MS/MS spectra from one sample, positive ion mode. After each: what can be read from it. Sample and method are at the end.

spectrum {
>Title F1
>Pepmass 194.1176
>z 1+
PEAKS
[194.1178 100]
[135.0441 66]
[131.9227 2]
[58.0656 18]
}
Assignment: Likely formula C11H15NO2 ([M+H]+, ion C11H16NO2+). (p = 0.92). Retention 3 s.
Possible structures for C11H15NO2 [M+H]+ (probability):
1,3-Benzodioxolylbutanamine, CCC(N)Cc1ccc2c(c1)OCO2: 0.10
CNC(C)Cc1cccc(C(=O)O)c1 (in silico): 0.06
3-[[ethyl(methyl)amino]methyl]benzoic acid, CCN(C)Cc1cccc(C(=O)O)c1: 0.05
not listed: 0.79

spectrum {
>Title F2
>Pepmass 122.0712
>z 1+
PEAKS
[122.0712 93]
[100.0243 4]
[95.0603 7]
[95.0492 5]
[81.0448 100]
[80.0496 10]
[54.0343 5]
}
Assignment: The ion is C6H8N3+. (p = 1.00). Retention 16 s.

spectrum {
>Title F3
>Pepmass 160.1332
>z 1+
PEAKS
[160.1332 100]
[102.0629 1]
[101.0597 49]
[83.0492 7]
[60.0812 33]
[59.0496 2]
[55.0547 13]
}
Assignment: The ion is C8H18NO2+. (p = 1.00). Retention 17 s.

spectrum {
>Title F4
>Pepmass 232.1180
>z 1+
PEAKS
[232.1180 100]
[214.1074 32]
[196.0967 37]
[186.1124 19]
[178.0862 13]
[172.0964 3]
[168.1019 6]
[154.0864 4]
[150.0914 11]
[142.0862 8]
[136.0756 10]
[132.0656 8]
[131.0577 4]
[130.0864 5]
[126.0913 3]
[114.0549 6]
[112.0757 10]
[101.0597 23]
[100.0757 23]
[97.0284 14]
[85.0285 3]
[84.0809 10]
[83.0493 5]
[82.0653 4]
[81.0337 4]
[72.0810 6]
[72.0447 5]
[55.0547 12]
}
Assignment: The ion is C10H18NO5+. (p = 0.99). Retention 17 s.

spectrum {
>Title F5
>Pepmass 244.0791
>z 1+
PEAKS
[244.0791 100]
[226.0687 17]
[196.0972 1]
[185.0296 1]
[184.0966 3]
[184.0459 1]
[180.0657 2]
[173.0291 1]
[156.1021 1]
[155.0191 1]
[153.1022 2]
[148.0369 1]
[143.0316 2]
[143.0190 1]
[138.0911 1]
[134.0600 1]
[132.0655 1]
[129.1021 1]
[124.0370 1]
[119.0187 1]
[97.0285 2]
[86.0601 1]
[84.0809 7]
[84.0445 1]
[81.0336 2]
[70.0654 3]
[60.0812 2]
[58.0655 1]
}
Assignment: Likely formula C8H15NO6 ([M+Na]+, ion C8H15NNaO6+). Class: Organooxygen compounds. (p = 0.95). Retention 18 s.
Possible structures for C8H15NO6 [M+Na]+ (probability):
N-Acetyl-D-Mannosamine, CC(=O)NC(C=O)C(O)C(O)C(O)CO: 0.30
N-acetylglucosamine, CC(=O)NC1C(O)OC(CO)C(O)C1O: 0.08
CN(C=O)C1C(O)OC(CO)C(O)C1O: 0.03
N#CCC(O)C(O)C(O)C(O)C(O)CO (in silico): 0.03
not listed: 0.56

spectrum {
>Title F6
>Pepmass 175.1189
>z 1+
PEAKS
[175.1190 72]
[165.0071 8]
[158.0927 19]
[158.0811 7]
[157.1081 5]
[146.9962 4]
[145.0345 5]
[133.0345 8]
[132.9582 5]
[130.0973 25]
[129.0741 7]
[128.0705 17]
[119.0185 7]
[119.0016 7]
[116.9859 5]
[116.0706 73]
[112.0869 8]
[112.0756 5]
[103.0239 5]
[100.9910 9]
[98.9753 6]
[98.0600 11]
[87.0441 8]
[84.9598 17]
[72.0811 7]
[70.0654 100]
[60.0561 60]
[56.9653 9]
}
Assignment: Tentative: Arginine (C6H14N4O2, [M+H]+), N=C(N)NCCCC(N)C(=O)O, or a close isomer. Retention 19 s.

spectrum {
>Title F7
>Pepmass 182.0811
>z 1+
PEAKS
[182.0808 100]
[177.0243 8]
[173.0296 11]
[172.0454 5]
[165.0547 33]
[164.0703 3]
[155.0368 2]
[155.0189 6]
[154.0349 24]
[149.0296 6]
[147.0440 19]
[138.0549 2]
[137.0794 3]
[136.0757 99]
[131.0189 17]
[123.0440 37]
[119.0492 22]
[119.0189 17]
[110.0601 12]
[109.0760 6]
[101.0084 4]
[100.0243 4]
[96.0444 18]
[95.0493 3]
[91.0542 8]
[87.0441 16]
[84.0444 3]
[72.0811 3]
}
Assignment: [M+H]+ of C9H11NO3. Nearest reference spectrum Tyrosine, NC(Cc1ccc(O)cc1)C(=O)O; the fit is partial, so an isomer is as likely. Retention 21 s.

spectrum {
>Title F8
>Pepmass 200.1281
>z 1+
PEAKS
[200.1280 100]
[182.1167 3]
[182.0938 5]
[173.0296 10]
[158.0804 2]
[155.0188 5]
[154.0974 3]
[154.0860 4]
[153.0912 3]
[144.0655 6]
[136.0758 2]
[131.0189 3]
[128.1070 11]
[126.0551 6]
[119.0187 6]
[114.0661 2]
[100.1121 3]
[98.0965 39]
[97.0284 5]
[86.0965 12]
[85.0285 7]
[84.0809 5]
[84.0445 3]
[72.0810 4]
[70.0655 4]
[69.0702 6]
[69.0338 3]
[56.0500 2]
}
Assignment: The ion is C10H18NO3+. (p = 1.00). Retention 22 s.

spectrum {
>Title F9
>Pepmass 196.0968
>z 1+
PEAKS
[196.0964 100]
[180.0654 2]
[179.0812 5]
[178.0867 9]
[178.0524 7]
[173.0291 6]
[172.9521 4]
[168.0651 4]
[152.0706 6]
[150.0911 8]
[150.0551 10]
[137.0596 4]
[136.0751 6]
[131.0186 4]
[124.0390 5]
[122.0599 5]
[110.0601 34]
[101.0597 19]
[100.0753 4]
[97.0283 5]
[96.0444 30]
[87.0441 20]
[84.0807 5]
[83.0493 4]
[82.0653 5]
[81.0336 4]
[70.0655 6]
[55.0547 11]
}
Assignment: The ion is C10H14NO3+. (p = 0.99). Retention 23 s.

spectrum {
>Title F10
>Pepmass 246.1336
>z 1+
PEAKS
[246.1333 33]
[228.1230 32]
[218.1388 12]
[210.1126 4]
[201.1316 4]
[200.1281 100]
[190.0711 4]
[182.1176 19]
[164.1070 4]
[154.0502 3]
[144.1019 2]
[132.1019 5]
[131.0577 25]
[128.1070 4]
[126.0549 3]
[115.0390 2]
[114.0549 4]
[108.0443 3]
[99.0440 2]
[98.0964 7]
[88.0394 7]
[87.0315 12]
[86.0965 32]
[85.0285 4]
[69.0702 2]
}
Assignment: The ion is C11H20NO5+. Class: Carboxylic acids and derivatives. (p = 1.00). Retention 23 s.

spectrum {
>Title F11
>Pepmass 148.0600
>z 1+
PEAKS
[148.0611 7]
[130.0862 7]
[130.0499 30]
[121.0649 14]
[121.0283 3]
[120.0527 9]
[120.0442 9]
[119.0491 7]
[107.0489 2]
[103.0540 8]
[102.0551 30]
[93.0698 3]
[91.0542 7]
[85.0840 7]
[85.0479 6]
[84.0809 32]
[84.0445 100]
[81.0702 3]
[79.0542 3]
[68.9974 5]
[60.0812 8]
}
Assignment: glutamic acid, NC(CCC(=O)O)C(=O)O; C5H9NO4, [M+H]+. No standard was run. Class: Carboxylic acids and derivatives. (p = 0.95). Retention 27 s.
Possible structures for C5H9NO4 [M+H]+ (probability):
glutamic acid, NC(CCC(=O)O)C(=O)O: 0.95
not listed: 0.05

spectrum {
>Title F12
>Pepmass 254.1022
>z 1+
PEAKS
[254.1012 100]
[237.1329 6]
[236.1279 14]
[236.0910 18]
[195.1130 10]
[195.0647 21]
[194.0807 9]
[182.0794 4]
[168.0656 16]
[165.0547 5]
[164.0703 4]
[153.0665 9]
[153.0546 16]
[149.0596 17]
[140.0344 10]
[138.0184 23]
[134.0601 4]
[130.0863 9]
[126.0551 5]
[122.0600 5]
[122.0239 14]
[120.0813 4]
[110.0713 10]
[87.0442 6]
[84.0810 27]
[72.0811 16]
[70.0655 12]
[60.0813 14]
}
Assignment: The ion is C12H16NO5+. (p = 0.99). Retention 29 s.

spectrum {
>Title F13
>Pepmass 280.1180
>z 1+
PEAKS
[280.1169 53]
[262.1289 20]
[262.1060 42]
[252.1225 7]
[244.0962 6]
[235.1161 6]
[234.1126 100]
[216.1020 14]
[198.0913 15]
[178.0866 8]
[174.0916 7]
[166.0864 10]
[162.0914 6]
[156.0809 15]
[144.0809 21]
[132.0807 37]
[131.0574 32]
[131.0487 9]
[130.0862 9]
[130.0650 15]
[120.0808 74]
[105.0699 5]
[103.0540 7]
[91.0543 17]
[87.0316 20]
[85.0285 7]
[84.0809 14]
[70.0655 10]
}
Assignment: The ion is C14H18NO5+. Class: Carboxylic acids and derivatives. (p = 0.99). Retention 29 s.
Possible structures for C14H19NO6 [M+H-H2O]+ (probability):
O=C(O)C(Cc1ccccc1)NCC(=O)C(O)C(O)CO: 0.27
O=C(O)C(Cc1ccccc1)NCC1(O)OCC(O)C1O: 0.11
not listed: 0.62

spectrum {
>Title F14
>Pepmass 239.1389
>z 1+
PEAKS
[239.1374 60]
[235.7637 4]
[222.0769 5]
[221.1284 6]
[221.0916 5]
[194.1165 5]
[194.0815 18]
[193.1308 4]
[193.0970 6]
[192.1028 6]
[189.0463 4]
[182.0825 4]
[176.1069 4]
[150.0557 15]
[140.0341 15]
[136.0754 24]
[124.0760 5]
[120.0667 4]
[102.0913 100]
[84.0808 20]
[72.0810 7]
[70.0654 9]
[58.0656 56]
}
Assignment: Unknown. Retention 32 s.

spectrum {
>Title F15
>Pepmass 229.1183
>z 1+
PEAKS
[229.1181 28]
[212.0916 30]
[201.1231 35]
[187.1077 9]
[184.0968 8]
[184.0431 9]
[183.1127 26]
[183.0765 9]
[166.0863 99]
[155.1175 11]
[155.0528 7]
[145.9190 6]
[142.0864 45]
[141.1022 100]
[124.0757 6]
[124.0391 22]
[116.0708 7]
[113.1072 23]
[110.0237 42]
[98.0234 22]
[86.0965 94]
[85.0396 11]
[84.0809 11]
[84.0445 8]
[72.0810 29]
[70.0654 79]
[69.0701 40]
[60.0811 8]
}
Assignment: Likely formula C10H16N2O4 ([M+H]+, ion C10H17N2O4+). Class: Carboxylic acids and derivatives. (p = 0.72). Retention 34 s.

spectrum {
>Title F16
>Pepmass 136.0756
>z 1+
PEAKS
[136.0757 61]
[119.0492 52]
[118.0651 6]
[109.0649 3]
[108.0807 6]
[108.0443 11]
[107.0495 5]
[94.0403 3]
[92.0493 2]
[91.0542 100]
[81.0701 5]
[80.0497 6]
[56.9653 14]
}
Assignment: The ion is C8H10NO+. Class: Phenols. (p = 1.00) Co-elutes with F14, which gives this ion as a fragment: possibly formed in the source. Retention 36 s.

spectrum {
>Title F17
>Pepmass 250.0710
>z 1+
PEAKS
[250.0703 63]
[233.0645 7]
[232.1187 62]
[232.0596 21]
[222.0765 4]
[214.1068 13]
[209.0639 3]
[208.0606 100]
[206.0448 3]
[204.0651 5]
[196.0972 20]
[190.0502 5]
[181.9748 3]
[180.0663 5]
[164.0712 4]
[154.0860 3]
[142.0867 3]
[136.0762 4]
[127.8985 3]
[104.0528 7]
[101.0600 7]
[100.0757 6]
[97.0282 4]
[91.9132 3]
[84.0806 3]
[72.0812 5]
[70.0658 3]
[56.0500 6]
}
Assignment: The ion is C12H12NO5+. (p = 1.00). Retention 37 s.

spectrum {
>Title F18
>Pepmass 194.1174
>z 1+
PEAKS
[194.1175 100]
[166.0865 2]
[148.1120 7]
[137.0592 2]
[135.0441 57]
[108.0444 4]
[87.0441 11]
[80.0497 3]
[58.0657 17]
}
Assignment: Likely formula C11H15NO2 ([M+H]+, ion C11H16NO2+). (p = 0.90). Retention 40 s.
Possible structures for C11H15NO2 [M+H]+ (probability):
2-phenyl-2-(propylamino)acetic acid, CCCNC(C(=O)O)c1ccccc1: 0.12
not listed: 0.88

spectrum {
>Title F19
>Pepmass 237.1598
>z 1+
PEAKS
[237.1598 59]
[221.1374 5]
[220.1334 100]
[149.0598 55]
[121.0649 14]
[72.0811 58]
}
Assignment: Likely formula C13H20N2O2 ([M+H]+, ion C13H21N2O2+). Class: Benzene and substituted derivatives. (p = 0.98). Retention 46 s.
Possible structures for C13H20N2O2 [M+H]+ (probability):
N-(4-aminobutyl)-3-(2-hydroxyphenyl)propanamide, NCCCCNC(=O)CCc1ccccc1O: 0.10
N-(4-aminobutyl)-3-(4-hydroxyphenyl)propanimidic acid, NCCCCNC(=O)CCc1ccc(O)cc1: 0.08
NCCCCNC(=O)CCc1cccc(O)c1 (in silico): 0.03
not listed: 0.79

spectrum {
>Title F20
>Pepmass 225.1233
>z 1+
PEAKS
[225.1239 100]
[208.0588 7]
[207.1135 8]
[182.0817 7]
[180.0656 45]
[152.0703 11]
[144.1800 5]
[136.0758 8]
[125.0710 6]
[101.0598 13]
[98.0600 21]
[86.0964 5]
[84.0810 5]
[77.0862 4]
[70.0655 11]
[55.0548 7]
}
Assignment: Best ion formula, uncertain: C11H17N2O3+. (p = 0.85). Retention 47 s.

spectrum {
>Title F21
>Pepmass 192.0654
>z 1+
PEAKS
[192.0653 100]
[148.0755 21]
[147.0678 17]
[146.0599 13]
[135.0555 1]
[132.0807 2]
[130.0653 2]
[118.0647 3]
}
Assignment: Likely formula C10H9NO3 ([M+H]+, ion C10H10NO3+). (p = 0.96). Retention 50 s.

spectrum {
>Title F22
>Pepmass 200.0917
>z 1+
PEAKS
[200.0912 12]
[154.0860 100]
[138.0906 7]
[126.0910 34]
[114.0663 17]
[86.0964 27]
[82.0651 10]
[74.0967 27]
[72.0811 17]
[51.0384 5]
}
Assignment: The ion is C9H14NO4+. (p = 1.00). Retention 54 s.
Possible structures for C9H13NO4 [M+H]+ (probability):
1-(2-oxopropanoyl)piperidine-2-carboxylic acid, CC(=O)C(=O)N1CCCCC1C(=O)O: 0.24
1-(2-oxobutanoyl)pyrrolidine-2-carboxylic acid, CCC(=O)C(=O)N1CCCC1C(=O)O: 0.06
not listed: 0.70

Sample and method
Organism or sample type: Mus musculus
MS platform: Q Exactive
Sample: material: feces; latitude and longitude as deposited: 40.10 N, 107.25 W; strain: C57BL/6N; setting: chronic disruption of rhythms; treatment: vehicle (borate-buffered saline); social defeat: SD; time: day 48; method: C18 reverse phase, positive mode, Q Exactive
Study: ONR Primary - Stool
Repository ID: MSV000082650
